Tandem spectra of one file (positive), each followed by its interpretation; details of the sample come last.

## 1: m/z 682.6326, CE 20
20-100% at m/z 262.2525 [C18H32N+]	280.2603 [C18H34NO+]	664.6214 [C42H82NO4+ (loss of H2O)]	665.6225	682.6312 [C42H84NO5+ (precursor)].
5-20% at m/z 133.0986	245.2236 [C18H29+]	263.2362 [C18H31O+]	263.2551	280.2732	298.2658	298.2829	299.2801	384.3810 [C24H50NO2+]	646.6029	647.6039	666.6422.
0-5% at m/z 105.0691	119.0783	119.0850	123.1098	135.1134	264.2304	281.2661	316.2842	450.4933	616.5970 [C41H78NO2+ (loss of CH6O3)]	628.5831	628.6279	647.6416	648.6052	666.6147	667.6363.
Interpretation: Likely formula C42H83NO5 ([M+H]+, ion C42H84NO5+). Likely class: Sphingolipids. Confidence 0.95. Elutes at 5.6 min.

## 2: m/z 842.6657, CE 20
20-100% at m/z 184.0725 [C5H15NO4P+]	842.6580 [C48H93NO8P+ (precursor)].
5-20% at m/z 662.6439	680.6660 [C47H86NO+ (loss of CH7O7P)].
0-5% at m/z 185.0815	659.5952	663.6241	680.6341	681.6585.
Interpretation: [M+H]+ of PC 40:2, C48H92NO8P (rule-based lipid annotation). Sum composition; the individual chains are not resolved. Elutes at 5.6 min.

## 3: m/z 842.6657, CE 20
20-100% at m/z 184.0730 [C5H15NO4P+]	842.6551 [C48H93NO8P+ (precursor)].
5-20% at m/z 185.0747	681.6404.
0-5% at m/z 181.9523	659.5921	662.6399	680.6456	687.5909.
Interpretation: Fragments are those of a phosphatidylcholine. Mass fits PC 40:2, C48H92NO8P, as [M+H]+. Elutes at 5.6 min.

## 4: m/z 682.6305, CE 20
20-100% at m/z 262.2504 [C18H32N+]	280.2611 [C18H34NO+]	664.6216 [C42H82NO4+ (loss of H2O)]	665.6264	682.6334 [C42H84NO5+ (precursor)].
5-20% at m/z 263.2536	281.2666	298.2723 [C18H36NO2+]	384.3747	646.6108 [C42H80NO3+ (loss of 2 H2O)]	666.6411.
0-5% at m/z 107.0820	121.1034	123.1152	161.1339	245.2222	250.2410	263.2333	298.2908	299.2793	316.2965	385.3802	426.3871	647.5809	647.6154	666.6129	667.6354.
Interpretation: Likely formula C42H83NO5 ([M+H]+, ion C42H84NO5+). Likely class: Sphingolipids. Confidence 0.97. Elutes at 5.7 min.

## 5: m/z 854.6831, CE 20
20-100% at m/z 397.3800 [C29H49+]	398.3845.
5-20% at m/z 135.1161 [C10H15+]	147.1148	175.1473 [C13H19+]	184.0738 [C12H10NO+]	395.3546	395.3754	396.3585	399.3907.
0-5% at m/z 107.0809	109.1011	121.0994	123.1193	149.1306	161.1287	161.1373	163.1446	189.1602	201.1645	203.1833	215.1749	229.1904	243.2059	244.2273	257.2254 [C19H29+]	261.2580	285.2601	297.2547	299.2633	405.2563	854.6958 [C53H92NO7+ (precursor)].
Interpretation: Likely formula C53H88O7 ([M+NH4]+, ion C53H92NO7+). Likely class: Steroids and steroid derivatives. Confidence 0.91. Elutes at 5.7 min.
Candidates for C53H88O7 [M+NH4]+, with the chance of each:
- 15% CCCCCC=CCC=CCC=CCCCCC(=O)OCC1OC(OC2CCC3(C)C(=CCC4C3CCC3(C)C(C(C)CCC(CC)C(C)C)CCC43)C2)C(O)C(O)C1O (in silico)
- 85% other

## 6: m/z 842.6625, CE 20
20-100% at m/z 184.0718 [C5H15NO4P+]	842.6674 [C48H93NO8P+ (precursor)].
5-20% at m/z 185.0771.
0-5% at m/z 680.6642.
Interpretation: [M+H]+ of PC 40:2, C48H92NO8P (rule-based lipid annotation). Only the total of carbons and double bonds is known. Elutes at 5.7 min.

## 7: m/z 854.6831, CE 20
20-100% at m/z 397.3810 [C29H49+]	398.3836.
5-20% at m/z 135.1147	147.1163 [C11H15+]	161.1332 [C12H17+]	184.0757 [C12H10NO+]	395.3663 [C29H47+]	396.3713.
0-5% at m/z 109.1028 [C8H13+]	133.1008	149.1379	175.1444	189.1667	201.1640	215.1809	243.2121	255.2081	257.2251	261.2451	261.2612	287.2776	297.2636	351.2258	387.2487	399.3873	405.2648	854.6736.
Interpretation: Likely formula C53H88O7 ([M+NH4]+, ion C53H92NO7+). Likely class: Steroids and steroid derivatives. Confidence 0.93. Elutes at 5.7 min.
Candidates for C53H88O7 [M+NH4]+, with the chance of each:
- 15% CCCCCC=CCC=CCC=CCCCCC(=O)OCC1OC(OC2CCC3(C)C(=CCC4C3CCC3(C)C(C(C)CCC(CC)C(C)C)CCC43)C2)C(O)C(O)C1O (in silico)
- 85% other

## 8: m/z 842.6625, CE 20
20-100% at m/z 184.0730 [C5H15NO4P+]	842.6646 [C48H93NO8P+ (precursor)].
0-5% at m/z 185.0718	681.6599.
Interpretation: Fragments are those of a phosphatidylcholine. Mass fits PC 40:2, C48H92NO8P, as [M+H]+. Sum composition; the individual chains are not resolved. Elutes at 5.7 min.

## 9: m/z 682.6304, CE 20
20-100% at m/z 262.2523 [C18H32N+]	280.2641 [C18H34NO+]	646.6049	664.6207 [C42H82NO4+ (loss of H2O)]	665.6213	682.6216.
5-20% at m/z 245.2229	263.2391 [C18H31O+]	263.2550	281.2646	298.2685	298.2819	384.3838 [C24H50NO2+]	647.6138	665.5990	666.6264.
0-5% at m/z 121.1022 [C9H13+]	125.1075	135.1154	147.1092	246.2328	250.2432	316.2818 [C18H38NO3+]	426.3833	592.5626	648.6127.
Interpretation: Likely formula C42H83NO5 ([M+H]+, ion C42H84NO5+). Likely class: Sphingolipids. Confidence 0.97. Elutes at 5.7 min.

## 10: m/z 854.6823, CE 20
20-100% at m/z 397.3812 [C29H49+]	398.3836.
5-20% at m/z 147.1175 [C11H15+]	161.1353	175.1497 [C13H19+]	184.0757	297.2539	395.3668 [C29H47+]	397.3490	399.3830.
0-5% at m/z 109.0981	135.1162 [C10H15+]	149.1294	189.1645 [C14H21+]	215.1757	217.1986	257.2226	261.2518	344.2388	387.2543 [C24H35O4+]	396.3623.
Interpretation: Tentative: *OCC1OC(OC2CCC3(C)C(=CCC4C3CCC3(C)C(C(C)CCC(CC)C(C)C)CCC43)C2)C(O)C(O)C1O with * = one 18:3 acyl chain (C53H88O7, [M+NH4]+). Double-bond position and branching are not determined. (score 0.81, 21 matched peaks). Elutes at 5.7 min.

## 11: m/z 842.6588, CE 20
20-100% at m/z 184.0735 [C5H15NO4P+]	842.6614.
0-5% at m/z 185.0742	185.0850	680.6679.
Interpretation: Fragments are those of a phosphatidylcholine. Mass fits PC 40:2, C48H92NO8P, as [M+H]+. Elutes at 5.7 min.

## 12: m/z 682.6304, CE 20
20-100% at m/z 262.2505 [C18H32N+]	280.2620 [C18H34NO+]	298.2742 [C18H36NO2+]	646.6106 [C42H80NO3+ (loss of 2 H2O)]	664.6210 [C42H82NO4+ (loss of H2O)]	665.6250	682.6334 [C42H84NO5+ (precursor)].
5-20% at m/z 123.1185 [C9H15+]	245.2263 [C18H29+]	263.2471	281.2654	666.6287.
0-5% at m/z 109.0934	109.1014	123.1138	133.1007	135.1194	220.2009	246.2200	250.2546	263.2353 [C18H31O+]	263.2603	264.2396	299.2718	384.3831	426.3801	426.3999	426.9429	628.6068 [C42H78NO2+ (loss of 3 H2O)]	647.5923 [C42H79O4+ (loss of H2O + NH3)]	647.6216.
Interpretation: Likely formula C42H83NO5 ([M+H]+, ion C42H84NO5+). Likely class: Sphingolipids. Confidence 0.98. Elutes at 5.7 min.

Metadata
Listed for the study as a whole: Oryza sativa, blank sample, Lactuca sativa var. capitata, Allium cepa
Acquired on: Waters Xevo G2 Q-Tof
Sample metadata: cultivar: Coconut ice; organism: Helianthus annuus; growth med: soil (promix and vermiculite); tissue: leaf, stem
Title: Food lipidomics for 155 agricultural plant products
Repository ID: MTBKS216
